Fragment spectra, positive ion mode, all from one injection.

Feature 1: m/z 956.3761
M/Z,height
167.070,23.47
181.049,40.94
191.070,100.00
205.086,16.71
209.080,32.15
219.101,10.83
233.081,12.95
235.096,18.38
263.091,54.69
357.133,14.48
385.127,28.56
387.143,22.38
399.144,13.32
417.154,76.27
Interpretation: Likely formula C44H58O22 ([M+NH4]+, ion C44H62NO22+). Likely class: Lignan glycosides. Observed at 4.3 min.
Peak formulas, by exact mass: m/z 167.070 C9H11O3+ | m/z 181.049 C9H9O4+ | m/z 191.070 C11H11O3+ | m/z 205.086 C12H13O3+ | m/z 209.080 C11H13O4+ | m/z 219.101 C13H15O3+ | m/z 233.081 C13H13O4+ | m/z 235.096 C13H15O4+ | m/z 263.091 C14H15O5+ | m/z 357.133 C20H21O6+ | m/z 385.127 C21H21O7+ | m/z 387.143 C21H23O7+ | m/z 399.144 C22H23O7+ | m/z 417.154 C22H25O8+

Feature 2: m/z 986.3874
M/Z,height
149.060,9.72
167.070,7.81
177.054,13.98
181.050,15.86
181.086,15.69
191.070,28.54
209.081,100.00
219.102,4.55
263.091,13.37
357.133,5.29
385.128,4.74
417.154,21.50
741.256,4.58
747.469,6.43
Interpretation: Likely formula C45H60O23 ([M+NH4]+, ion C45H64NO23+). Likely class: Lignan glycosides. Observed at 4.3 min.
Peak formulas, by exact mass: m/z 149.060 C9H9O2+ | m/z 167.070 C9H11O3+ | m/z 177.054 C10H9O3+ | m/z 181.050 C9H9O4+ | m/z 181.086 C10H13O3+ | m/z 191.070 C11H11O3+ | m/z 209.081 C11H13O4+ | m/z 219.102 C13H15O3+ | m/z 263.091 C14H15O5+ | m/z 357.133 C20H21O6+ | m/z 385.128 C21H21O7+ | m/z 417.154 C22H25O8+

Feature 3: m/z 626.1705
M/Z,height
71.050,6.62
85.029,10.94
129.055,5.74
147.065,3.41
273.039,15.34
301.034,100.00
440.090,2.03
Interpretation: Likely formula C27H28O16 ([M+NH4]+, ion C27H32NO16+). Observed at 4.4 min.
Peak formulas, by exact mass: m/z 71.050 C4H7O+ | m/z 85.029 C4H5O2+ | m/z 129.055 C6H9O3+ | m/z 273.039 C14H9O6+ | m/z 301.034 C15H9O7+

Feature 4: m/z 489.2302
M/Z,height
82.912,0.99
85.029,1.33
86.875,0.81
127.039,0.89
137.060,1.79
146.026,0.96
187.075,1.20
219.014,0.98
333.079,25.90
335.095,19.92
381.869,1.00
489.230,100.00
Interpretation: Likely formula C21H38O11 ([M+Na]+, ion C21H38NaO11+). Observed at 4.4 min.
Peak formulas, by exact mass: m/z 85.029 C4H5O2+ | m/z 137.060 C8H9O2+ | m/z 187.075 C12H11O2+ | m/z 333.079 C11H18NaO10+ | m/z 335.095 C11H20NaO10+ | m/z 489.230 C21H38NaO11+ precursor

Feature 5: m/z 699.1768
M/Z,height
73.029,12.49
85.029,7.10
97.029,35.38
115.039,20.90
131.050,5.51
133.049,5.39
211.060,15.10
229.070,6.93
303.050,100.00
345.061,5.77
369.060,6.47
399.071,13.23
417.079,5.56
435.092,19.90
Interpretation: Likely formula C30H34O19 ([M+H]+, ion C30H35O19+). Observed at 4.4 min.
Peak formulas, by exact mass: m/z 73.029 C3H5O2+ | m/z 85.029 C4H5O2+ | m/z 97.029 C5H5O2+ | m/z 115.039 C5H7O3+ | m/z 131.050 C9H7O+ | m/z 133.049 C5H9O4+ | m/z 211.060 C10H11O5+ | m/z 229.070 C10H13O6+ | m/z 303.050 C15H11O7+ | m/z 345.061 C17H13O8+ | m/z 369.060 C19H13O8+ | m/z 399.071 C20H15O9+ | m/z 417.079 C20H17O10+ | m/z 435.092 C20H19O11+

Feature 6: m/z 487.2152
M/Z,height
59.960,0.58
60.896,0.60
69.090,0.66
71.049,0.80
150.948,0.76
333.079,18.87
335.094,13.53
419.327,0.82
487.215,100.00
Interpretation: The ion is C21H36NaO11+. Likely class: Fatty Acyls. Observed at 4.4 min.
Peak formulas, by exact mass: m/z 71.049 C4H7O+ | m/z 333.079 C11H18NaO10+ | m/z 335.094 C11H20NaO10+ | m/z 487.215 C21H36NaO11+ precursor
Structure candidates for C21H36O11 [M+Na]+, most likely first: C=CC(C)(CCC=C(C)CO)OC1OC(COC2OCC(O)C(O)C2O)C(O)C(O)C1O 0.28 | C=CC(C)(CCC=C(C)CO)OC1OC(COC2OCC(O)(CO)C2O)C(O)C(O)C1O 0.10 | none of these 0.62

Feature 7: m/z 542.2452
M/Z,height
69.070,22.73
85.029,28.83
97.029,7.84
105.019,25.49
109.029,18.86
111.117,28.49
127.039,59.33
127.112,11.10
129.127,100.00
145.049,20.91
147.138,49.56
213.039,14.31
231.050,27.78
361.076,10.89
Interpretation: Likely formula C22H36O14 ([M+NH4]+, ion C22H40NO14+). Observed at 4.5 min.
Peak formulas, by exact mass: m/z 69.070 C5H9+ | m/z 85.029 C4H5O2+ | m/z 97.029 C5H5O2+ | m/z 105.019 C3H5O4+ | m/z 109.029 C6H5O2+ | m/z 111.117 C8H15+ | m/z 127.039 C6H7O3+ | m/z 127.112 C8H15O+ | m/z 129.127 C8H17O+ | m/z 145.049 C6H9O4+ | m/z 147.138 C8H19O2+ | m/z 213.039 C9H9O6+ | m/z 231.050 C9H11O7+

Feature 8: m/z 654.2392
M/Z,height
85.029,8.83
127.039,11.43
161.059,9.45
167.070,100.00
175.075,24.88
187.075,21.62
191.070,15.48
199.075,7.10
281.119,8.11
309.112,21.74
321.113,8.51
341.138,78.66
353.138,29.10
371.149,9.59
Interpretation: Likely formula C30H36O15 ([M+NH4]+, ion C30H40NO15+). Observed at 4.6 min.
Peak formulas, by exact mass: m/z 85.029 C4H5O2+ | m/z 127.039 C6H7O3+ | m/z 161.059 C10H9O2+ | m/z 167.070 C9H11O3+ | m/z 175.075 C11H11O2+ | m/z 187.075 C12H11O2+ | m/z 191.070 C11H11O3+ | m/z 199.075 C13H11O2+ | m/z 309.112 C19H17O4+ | m/z 321.113 C20H17O4+ | m/z 341.138 C20H21O5+ | m/z 353.138 C21H21O5+ | m/z 371.149 C21H23O6+

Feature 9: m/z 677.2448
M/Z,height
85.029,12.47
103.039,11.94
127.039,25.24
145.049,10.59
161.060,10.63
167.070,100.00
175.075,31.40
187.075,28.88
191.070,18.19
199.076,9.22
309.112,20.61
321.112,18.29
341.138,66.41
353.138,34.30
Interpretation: The ion is C33H41O15+. Observed at 4.6 min.
Peak formulas, by exact mass: m/z 85.029 C4H5O2+ | m/z 103.039 C4H7O3+ | m/z 127.039 C6H7O3+ | m/z 145.049 C6H9O4+ | m/z 161.060 C10H9O2+ | m/z 167.070 C9H11O3+ | m/z 175.075 C11H11O2+ | m/z 187.075 C12H11O2+ | m/z 191.070 C11H11O3+ | m/z 199.076 C13H11O2+ | m/z 309.112 C19H17O4+ | m/z 321.112 C20H17O4+ | m/z 341.138 C20H21O5+ | m/z 353.138 C21H21O5+

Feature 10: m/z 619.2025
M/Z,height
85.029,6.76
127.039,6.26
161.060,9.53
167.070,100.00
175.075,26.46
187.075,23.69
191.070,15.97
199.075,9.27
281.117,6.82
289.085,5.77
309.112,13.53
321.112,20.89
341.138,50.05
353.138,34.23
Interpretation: The ion is C30H35O14+. Likely class: 2-arylbenzofuran flavonoids. Observed at 4.6 min.
Peak formulas, by exact mass: m/z 85.029 C4H5O2+ | m/z 127.039 C6H7O3+ | m/z 161.060 C10H9O2+ | m/z 167.070 C9H11O3+ | m/z 175.075 C11H11O2+ | m/z 187.075 C12H11O2+ | m/z 191.070 C11H11O3+ | m/z 199.075 C13H11O2+ | m/z 281.117 C18H17O3+ | m/z 289.085 C19H13O3+ | m/z 309.112 C19H17O4+ | m/z 321.112 C20H17O4+ | m/z 341.138 C20H21O5+ | m/z 353.138 C21H21O5+

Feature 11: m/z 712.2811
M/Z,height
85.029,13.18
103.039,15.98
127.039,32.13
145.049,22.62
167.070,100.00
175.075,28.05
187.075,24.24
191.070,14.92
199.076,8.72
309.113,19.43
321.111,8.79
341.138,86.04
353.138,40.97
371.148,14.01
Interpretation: Likely formula C33H42O16 ([M+NH4]+, ion C33H46NO16+). Observed at 4.6 min.
Peak formulas, by exact mass: m/z 85.029 C4H5O2+ | m/z 103.039 C4H7O3+ | m/z 127.039 C6H7O3+ | m/z 145.049 C6H9O4+ | m/z 167.070 C9H11O3+ | m/z 175.075 C11H11O2+ | m/z 187.075 C12H11O2+ | m/z 191.070 C11H11O3+ | m/z 199.076 C13H11O2+ | m/z 309.113 C19H17O4+ | m/z 321.111 C20H17O4+ | m/z 341.138 C20H21O5+ | m/z 353.138 C21H21O5+ | m/z 371.148 C21H23O6+

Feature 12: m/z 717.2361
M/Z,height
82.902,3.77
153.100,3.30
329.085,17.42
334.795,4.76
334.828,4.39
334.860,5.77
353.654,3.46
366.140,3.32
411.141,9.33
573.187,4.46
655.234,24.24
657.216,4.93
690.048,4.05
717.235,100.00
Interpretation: The ion is C33H42NaO16+. Observed at 4.6 min.
Peak formulas, by exact mass: m/z 366.140 C29H18+• | m/z 411.141 C21H24NaO7+ | m/z 655.234 C32H40NaO13+ (CH2O3 lost) | m/z 717.235 C33H42NaO16+ precursor

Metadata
Organism or sample type: Euonymus atropurpureus
Mass spectrometer: Orbitrap Fusion
Study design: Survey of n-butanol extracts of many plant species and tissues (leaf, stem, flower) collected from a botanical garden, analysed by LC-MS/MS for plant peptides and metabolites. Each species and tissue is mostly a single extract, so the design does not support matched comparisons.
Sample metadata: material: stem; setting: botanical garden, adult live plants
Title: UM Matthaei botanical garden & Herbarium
